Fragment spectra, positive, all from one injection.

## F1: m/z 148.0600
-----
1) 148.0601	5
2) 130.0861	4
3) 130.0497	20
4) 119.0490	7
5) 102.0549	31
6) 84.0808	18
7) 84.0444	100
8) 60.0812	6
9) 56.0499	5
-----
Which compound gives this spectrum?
C5H9NO4, [M+H]+: glutamic acid or an isomer (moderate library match). NC(CCC(=O)O)C(=O)O. Retention time: 0.3 min.
Peak formulas, by exact mass: 56.0499 = C3H6N+ (C2H4O4 lost); 84.0444 = C4H6NO+ (CH2O2 + H2O lost); 102.0549 = C4H8NO2+ (CH2O2 lost); 130.0497 = C5H8NO3+ (H2O lost); 148.0601 = precursor

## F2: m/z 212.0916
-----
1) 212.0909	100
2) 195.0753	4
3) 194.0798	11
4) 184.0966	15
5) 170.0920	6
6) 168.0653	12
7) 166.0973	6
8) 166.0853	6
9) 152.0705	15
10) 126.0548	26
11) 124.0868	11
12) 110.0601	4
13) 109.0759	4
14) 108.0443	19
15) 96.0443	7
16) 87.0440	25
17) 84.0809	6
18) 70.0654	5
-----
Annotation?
Ion formula C10H14NO4+; adduct and structure open. Estimated probability 0.99. Retention time: 0.3 min.
Peak formulas, by exact mass: 70.0654 = C4H8N+ (C6H6O4 lost); 84.0809 = C5H10N+ (C5H4O4 lost); 87.0440 = C4H7O2+ (C6H7NO2 lost); 96.0443 = C5H6NO+ (C5H8O3 lost); 108.0443 = C6H6NO+ (C4H8O3 lost); 110.0601 = C6H8NO+ (C4H6O3 lost); 126.0548 = C6H8NO2+ (C4H6O2 lost); 152.0705 = C8H10NO2+ (C2H4O2 lost); 166.0853 = C9H12NO2+ (CH2O2 lost); 168.0653 = C8H10NO3+ (C2H4O lost); 184.0966 = C9H14NO3+ (CO lost); 212.0909 = precursor

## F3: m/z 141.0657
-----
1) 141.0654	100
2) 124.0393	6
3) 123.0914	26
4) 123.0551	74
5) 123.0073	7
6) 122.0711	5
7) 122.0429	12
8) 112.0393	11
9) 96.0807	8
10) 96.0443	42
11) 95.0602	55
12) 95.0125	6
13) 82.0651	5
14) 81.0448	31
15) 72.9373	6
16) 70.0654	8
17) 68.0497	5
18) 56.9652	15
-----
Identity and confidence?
C6H9N2O2+; most likely C6H8N2O2 as [M+H]+. No structure assigned. Estimated probability 0.94. Retention time: 0.3 min.
Candidates for C6H8N2O2 [M+H]+, with the chance of each: imidazole propionate, O=C(O)CCc1c[nH]cn1 (0.29); 2-(1,2-dihydropyrazin-2-yl)acetic acid, O=C(O)CC1C=NC=CN1 (0.04); not listed (0.67)
Peak formulas, by exact mass: 68.0497 = C4H6N+ (C2H3NO2 lost); 70.0654 = C4H8N+ (C2HNO2 lost); 81.0448 = C4H5N2+ (C2H4O2 lost); 82.0651 = C5H8N+ (CHNO2 lost); 95.0125 = C5H3O2+ (CH6N2 lost); 95.0602 = C5H7N2+ (CH2O2 lost); 96.0443 = C5H6NO+ (CH3NO lost); 112.0393 = C5H6NO2+ (CH3N lost); 123.0551 = C6H7N2O+ (H2O lost); 124.0393 = C6H6NO2+ (NH3 lost); 141.0654 = precursor

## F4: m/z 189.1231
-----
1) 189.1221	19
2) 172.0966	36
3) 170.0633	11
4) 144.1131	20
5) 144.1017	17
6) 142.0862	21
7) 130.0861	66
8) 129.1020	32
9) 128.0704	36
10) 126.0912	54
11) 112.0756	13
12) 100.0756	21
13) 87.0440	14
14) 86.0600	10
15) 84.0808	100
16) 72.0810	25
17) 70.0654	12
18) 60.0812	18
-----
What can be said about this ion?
C8H17N2O3+; most likely C8H16N2O3 as [M+H]+. No structure assigned. Estimated probability 0.82. Retention time: 0.3 min.
Candidates for C8H16N2O3 [M+H]+, with the chance of each: N-alpha-acetyllysine, CC(=O)NC(CCCCN)C(=O)O (0.11); not listed (0.89)
Peak formulas, by exact mass: 60.0812 = C3H10N+ (C5H7NO3 lost); 70.0654 = C4H8N+ (C4H9NO3 lost); 72.0810 = C4H10N+ (C4H7NO3 lost); 84.0808 = C5H10N+ (C3H7NO3 lost); 86.0600 = C4H8NO+ (C4H9NO2 lost); 87.0440 = C4H7O2+ (C4H10N2O lost); 100.0756 = C5H10NO+ (C3H7NO2 lost); 112.0756 = C6H10NO+ (C2H7NO2 lost); 126.0912 = C7H12NO+ (CH5NO2 lost); 128.0704 = C6H10NO2+ (C2H7NO lost); 129.1020 = C6H13N2O+ (C2H4O2 lost); 130.0861 = C6H12NO2+ (C2H5NO lost); 142.0862 = C7H12NO2+ (CH5NO lost); 144.1017 = C7H14NO2+ (CH3NO lost); 172.0966 = C8H14NO3+ (NH3 lost); 189.1221 = precursor

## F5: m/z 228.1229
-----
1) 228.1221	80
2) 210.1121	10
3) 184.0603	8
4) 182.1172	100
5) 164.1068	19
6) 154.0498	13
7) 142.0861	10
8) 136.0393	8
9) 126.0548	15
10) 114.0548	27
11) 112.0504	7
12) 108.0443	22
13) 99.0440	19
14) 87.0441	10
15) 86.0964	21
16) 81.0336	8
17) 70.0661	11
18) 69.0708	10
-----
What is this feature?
Ion formula C11H18NO4+; adduct and structure open. Estimated probability 1.00. Retention time: 0.4 min.
Peak formulas, by exact mass: 81.0336 = C5H5O+ (C6H13NO3 lost); 86.0964 = C5H12N+ (C6H6O4 lost); 87.0441 = C4H7O2+ (C7H11NO2 lost); 99.0440 = C5H7O2+ (C6H11NO2 lost); 108.0443 = C6H6NO+ (C5H12O3 lost); 114.0548 = C5H8NO2+ (C6H10O2 lost); 126.0548 = C6H8NO2+ (C5H10O2 lost); 142.0861 = C7H12NO2+ (C4H6O2 lost); 154.0498 = C7H8NO3+ (C4H10O lost); 164.1068 = C10H14NO+ (CH2O2 + H2O lost); 182.1172 = C10H16NO2+ (CH2O2 lost); 184.0603 = C8H10NO4+ (C3H8 lost); 210.1121 = C11H16NO3+ (H2O lost); 228.1221 = precursor

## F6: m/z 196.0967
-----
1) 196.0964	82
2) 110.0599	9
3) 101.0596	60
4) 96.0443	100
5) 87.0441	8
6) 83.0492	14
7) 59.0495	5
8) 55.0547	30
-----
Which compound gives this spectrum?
Ion formula C10H14NO3+; adduct and structure open. Estimated probability 0.99. Retention time: 0.4 min.
Candidates for C10H13NO3 [M+H]+, with the chance of each: 5-(4-oxo-1-pyridinyl)pentanoic acid, O=C(O)CCCCn1ccc(=O)cc1 (0.14); O=C([O-])CCCC[n+]1cccc(O)c1 (in silico) (0.03); not listed (0.83)
Peak formulas, by exact mass: 55.0547 = C4H7+ (C6H7NO3 lost); 59.0495 = C3H7O+ (C7H7NO2 lost); 83.0492 = C5H7O+ (C5H7NO2 lost); 87.0441 = C4H7O2+ (C6H7NO lost); 96.0443 = C5H6NO+ (C5H8O2 lost); 101.0596 = C5H9O2+ (C5H5NO lost); 110.0599 = C6H8NO+ (C4H6O2 lost); 196.0964 = precursor

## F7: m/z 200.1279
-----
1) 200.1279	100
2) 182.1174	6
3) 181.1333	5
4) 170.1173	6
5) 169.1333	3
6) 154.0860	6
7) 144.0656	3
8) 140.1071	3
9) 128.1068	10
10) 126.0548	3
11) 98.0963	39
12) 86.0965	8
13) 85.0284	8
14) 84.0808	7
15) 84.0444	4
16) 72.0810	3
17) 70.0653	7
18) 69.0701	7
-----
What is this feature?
Ion formula C10H18NO3+; adduct and structure open. Estimated probability 1.00. Retention time: 0.4 min.
Peak formulas, by exact mass: 69.0701 = C5H9+ (C5H9NO3 lost); 70.0653 = C4H8N+ (C6H10O3 lost); 72.0810 = C4H10N+ (C6H8O3 lost); 84.0444 = C4H6NO+ (C6H12O2 lost); 84.0808 = C5H10N+ (C5H8O3 lost); 85.0284 = C4H5O2+ (C6H13NO lost); 86.0965 = C5H12N+ (C5H6O3 lost); 98.0963 = C6H12N+ (C4H6O3 lost); 126.0548 = C6H8NO2+ (C4H10O lost); 128.1068 = C7H14NO+ (C3H4O2 lost); 140.1071 = C8H14NO+ (C2H4O2 lost); 144.0656 = C6H10NO3+ (C4H8 lost); 154.0860 = C8H12NO2+ (C2H6O lost); 170.1173 = C9H16NO2+ (CH2O lost); 182.1174 = C10H16NO2+ (H2O lost); 200.1279 = precursor

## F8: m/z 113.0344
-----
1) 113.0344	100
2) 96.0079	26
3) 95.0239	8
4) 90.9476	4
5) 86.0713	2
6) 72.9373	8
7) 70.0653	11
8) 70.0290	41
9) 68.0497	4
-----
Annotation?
[M+H]+, C4H4N2O2, O=c1cc[nH]c(=O)[nH]1, Uracil [level 2]. Retention time: 0.3 min.
Peak formulas, by exact mass: 70.0290 = C3H4NO+ (HNCO lost); 95.0239 = C4H3N2O+ (H2O lost); 96.0079 = C4H2NO2+ (NH3 lost); 113.0344 = precursor

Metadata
Source: Mus musculus
MS platform: Q Exactive
Sleep: ad libitum
Extract: methanol-water (1:1)
Strain: C57BL/6N
Latitude and longitude as deposited: 42.06 N, 87.67 W
Treatment: MV
Material: stool
Method: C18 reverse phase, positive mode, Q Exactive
Time: necropsy
Dataset: ONR Primary - Stool
Repository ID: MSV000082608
